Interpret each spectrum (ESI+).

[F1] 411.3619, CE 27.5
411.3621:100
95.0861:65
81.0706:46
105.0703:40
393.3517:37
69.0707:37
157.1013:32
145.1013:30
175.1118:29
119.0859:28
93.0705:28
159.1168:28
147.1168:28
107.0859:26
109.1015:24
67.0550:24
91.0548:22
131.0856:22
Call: Ion formula C29H47O+; adduct and structure open. Likely class: Steroids and steroid derivatives. Estimated probability 0.99.
Peak formulas, by exact mass: 67.0550 C5H7+; 69.0707 C5H9+; 81.0706 C6H9+; 91.0548 C7H7+; 93.0705 C7H9+; 95.0861 C7H11+; 105.0703 C8H9+; 107.0859 C8H11+; 109.1015 C8H13+; 119.0859 C9H11+; 131.0856 C10H11+; 145.1013 C11H13+; 147.1168 C11H15+; 157.1013 C12H13+; 159.1168 C12H15+; 175.1118 C12H15O+; 393.3517 C29H45+; 411.3621 C29H47O+ (precursor)

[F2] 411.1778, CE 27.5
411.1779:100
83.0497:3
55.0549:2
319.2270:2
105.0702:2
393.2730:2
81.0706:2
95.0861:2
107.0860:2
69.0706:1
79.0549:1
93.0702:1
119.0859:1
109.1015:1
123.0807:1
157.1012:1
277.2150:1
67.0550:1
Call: Likely formula C22H28O6 ([M+Na]+, ion C22H28NaO6+). Estimated probability 1.00.
Chance of each structure for C22H28O6 [M+Na]+: Quassin, COC1=CC(C)C2CC3OC(=O)CC4C(C)=C(OC)C(=O)C(C2(C)C1=O)C34C, p=0.16; CCOC1C2(C(C)C)OC2C2OC23C2(C)CCC4=C(COC4=O)C2CC2OC213, p=0.09; something else, p=0.75
Peak formulas, by exact mass: 55.0549 C4H7+; 67.0550 C5H7+; 69.0706 C5H9+; 79.0549 C6H7+; 81.0706 C6H9+; 83.0497 C5H7O+; 93.0702 C7H9+; 95.0861 C7H11+; 105.0702 C8H9+; 107.0860 C8H11+; 109.1015 C8H13+; 119.0859 C9H11+; 123.0807 C8H11O+; 157.1012 C12H13+; 411.1779 C22H28NaO6+ (precursor)

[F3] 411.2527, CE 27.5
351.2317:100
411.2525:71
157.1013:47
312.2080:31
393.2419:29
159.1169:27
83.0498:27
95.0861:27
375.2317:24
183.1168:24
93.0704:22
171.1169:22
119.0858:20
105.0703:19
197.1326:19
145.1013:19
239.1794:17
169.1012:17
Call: Ion formula C26H35O4+; adduct and structure open. Estimated probability 0.99.
Peak formulas, by exact mass: 83.0498 C5H7O+; 93.0704 C7H9+; 95.0861 C7H11+; 105.0703 C8H9+; 119.0858 C9H11+; 145.1013 C11H13+; 157.1013 C12H13+; 159.1169 C12H15+; 169.1012 C13H13+; 171.1169 C13H15+; 183.1168 C14H15+; 197.1326 C15H17+; 239.1794 C18H23+; 312.2080 C21H28O2+•; 351.2317 C24H31O2+; 375.2317 C26H31O2+; 393.2419 C26H33O3+; 411.2525 C26H35O4+ (precursor)

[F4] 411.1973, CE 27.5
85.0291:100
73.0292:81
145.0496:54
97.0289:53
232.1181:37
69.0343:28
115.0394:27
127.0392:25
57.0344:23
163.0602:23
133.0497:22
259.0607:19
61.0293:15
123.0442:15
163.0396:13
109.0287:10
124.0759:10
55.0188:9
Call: Likely formula C16H27NO10 ([M+NH4]+, ion C16H31N2O10+). Likely class: Organooxygen compounds. Estimated probability 0.97.
Peak formulas, by exact mass: 55.0188 C3H3O+; 57.0344 C3H5O+; 61.0293 C2H5O2+; 69.0343 C4H5O+; 73.0292 C3H5O2+; 85.0291 C4H5O2+; 97.0289 C5H5O2+; 109.0287 C6H5O2+; 115.0394 C5H7O3+; 123.0442 C7H7O2+; 124.0759 C7H10NO+; 127.0392 C6H7O3+; 133.0497 C5H9O4+; 145.0496 C6H9O4+; 163.0396 C9H7O3+; 163.0602 C6H11O5+; 232.1181 C10H18NO5+

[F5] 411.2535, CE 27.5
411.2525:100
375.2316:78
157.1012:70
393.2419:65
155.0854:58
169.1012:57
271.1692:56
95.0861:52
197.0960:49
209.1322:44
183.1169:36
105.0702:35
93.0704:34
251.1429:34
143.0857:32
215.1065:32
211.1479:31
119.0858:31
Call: Ion formula C26H35O4+; adduct and structure open. Estimated probability 1.00.
Peak formulas, by exact mass: 93.0704 C7H9+; 95.0861 C7H11+; 105.0702 C8H9+; 119.0858 C9H11+; 143.0857 C11H11+; 155.0854 C12H11+; 157.1012 C12H13+; 169.1012 C13H13+; 183.1169 C14H15+; 197.0960 C14H13O+; 209.1322 C16H17+; 211.1479 C16H19+; 215.1065 C14H15O2+; 251.1429 C18H19O+; 271.1692 C18H23O2+; 375.2316 C26H31O2+; 393.2419 C26H33O3+; 411.2525 C26H35O4+ (precursor)

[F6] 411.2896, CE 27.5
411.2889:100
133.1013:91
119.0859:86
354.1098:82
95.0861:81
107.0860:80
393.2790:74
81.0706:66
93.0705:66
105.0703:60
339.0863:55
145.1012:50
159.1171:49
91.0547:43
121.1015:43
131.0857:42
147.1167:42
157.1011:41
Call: Ion formula C27H39O3+; adduct and structure open. Estimated probability 1.00.
Peak formulas, by exact mass: 81.0706 C6H9+; 91.0547 C7H7+; 93.0705 C7H9+; 95.0861 C7H11+; 105.0703 C8H9+; 107.0860 C8H11+; 119.0859 C9H11+; 121.1015 C9H13+; 131.0857 C10H11+; 133.1013 C10H13+; 145.1012 C11H13+; 147.1167 C11H15+; 157.1011 C12H13+; 159.1171 C12H15+; 393.2790 C27H37O2+; 411.2889 C27H39O3+ (precursor)

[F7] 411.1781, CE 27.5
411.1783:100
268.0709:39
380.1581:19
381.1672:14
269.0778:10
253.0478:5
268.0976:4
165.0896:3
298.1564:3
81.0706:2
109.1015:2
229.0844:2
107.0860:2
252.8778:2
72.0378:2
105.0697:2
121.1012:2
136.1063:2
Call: Likely formula C22H28O6 ([M+Na]+, ion C22H28NaO6+). Estimated probability 0.93.
Peak formulas, by exact mass: 81.0706 C6H9+; 105.0697 C8H9+; 107.0860 C8H11+; 109.1015 C8H13+; 121.1012 C9H13+; 165.0896 C8H14NaO2+; 229.0844 C12H14NaO3+; 253.0478 C13H10NaO4+; 268.0709 C14H13NaO4+•; 381.1672 C21H26NaO5+; 411.1783 C22H28NaO6+ (precursor)

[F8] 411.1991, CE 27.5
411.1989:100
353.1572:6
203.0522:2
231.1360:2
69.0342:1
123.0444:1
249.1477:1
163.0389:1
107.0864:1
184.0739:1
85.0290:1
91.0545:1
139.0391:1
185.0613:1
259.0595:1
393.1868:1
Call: Likely formula C19H32O8 ([M+Na]+, ion C19H32NaO8+). Estimated probability 0.93.
Chance of each structure for C19H32O8 [M+Na]+: CC(=O)CC(O)C1=C(C)CC(OC2OC(CO)C(O)C(O)C2O)CC1(C)C (in silico), p=0.06; CC(=O)CCC1=C(C)C(OC2OC(CO)C(O)C(O)C2O)C(O)CC1(C)C, p=0.03; Rehmaionoside C, CC(=O)C=CC1(O)C(C)(C)CCCC1(C)OC1OC(CO)C(O)C(O)C1O, p=0.03; something else, p=0.88
Peak formulas, by exact mass: 69.0342 C4H5O+; 85.0290 C4H5O2+; 91.0545 C7H7+; 107.0864 C8H11+; 123.0444 C7H7O2+; 139.0391 C7H7O3+; 163.0389 C9H7O3+; 203.0522 C6H12NaO6+; 231.1360 C13H20NaO2+; 353.1572 C16H26NaO7+; 411.1989 C19H32NaO8+ (precursor)

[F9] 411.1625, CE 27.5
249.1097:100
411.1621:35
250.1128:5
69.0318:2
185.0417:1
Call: Ion formula C18H28NaO9+; adduct and structure open. Estimated probability 0.96.
Peak formulas, by exact mass: 249.1097 C12H18NaO4+; 411.1621 C18H28NaO9+ (precursor)

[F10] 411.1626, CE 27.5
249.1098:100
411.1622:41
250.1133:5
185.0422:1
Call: Ion formula C18H28NaO9+; adduct and structure open. Estimated probability 0.96.
Peak formulas, by exact mass: 249.1098 C12H18NaO4+; 411.1622 C18H28NaO9+ (precursor)

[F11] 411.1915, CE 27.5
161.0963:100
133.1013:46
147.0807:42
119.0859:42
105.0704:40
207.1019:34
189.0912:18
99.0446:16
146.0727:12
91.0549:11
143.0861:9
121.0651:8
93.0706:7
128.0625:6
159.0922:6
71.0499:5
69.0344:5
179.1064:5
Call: Likely formula C23H26N2O5 ([M+H]+, ion C23H27N2O5+). Estimated probability 0.92.
Peak formulas, by exact mass: 69.0344 C4H5O+; 71.0499 C4H7O+; 91.0549 C7H7+; 93.0706 C7H9+; 99.0446 C5H7O2+; 105.0704 C8H9+; 119.0859 C9H11+; 121.0651 C8H9O+; 133.1013 C10H13+; 143.0861 C11H11+; 146.0727 C10H10O+•; 147.0807 C10H11O+; 159.0922 C10H11N2+; 161.0963 C11H13O+; 179.1064 C11H15O2+; 189.0912 C12H13O2+; 207.1019 C12H15O3+

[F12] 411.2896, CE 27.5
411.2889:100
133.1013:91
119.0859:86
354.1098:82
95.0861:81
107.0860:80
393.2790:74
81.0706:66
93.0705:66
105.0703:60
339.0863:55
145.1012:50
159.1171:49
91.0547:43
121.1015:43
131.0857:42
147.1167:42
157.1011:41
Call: Ion formula C27H39O3+; adduct and structure open. Estimated probability 1.00.
Peak formulas, by exact mass: 81.0706 C6H9+; 91.0547 C7H7+; 93.0705 C7H9+; 95.0861 C7H11+; 105.0703 C8H9+; 107.0860 C8H11+; 119.0859 C9H11+; 121.1015 C9H13+; 131.0857 C10H11+; 133.1013 C10H13+; 145.1012 C11H13+; 147.1167 C11H15+; 157.1011 C12H13+; 159.1171 C12H15+; 393.2790 C27H37O2+; 411.2889 C27H39O3+ (precursor)

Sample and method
Organism listed for the study: Schisandra chinensis
MS platform: Q Exactive
Study: Reference metabolome of Schisandra chinensis, several tissues, redundant spectra removed
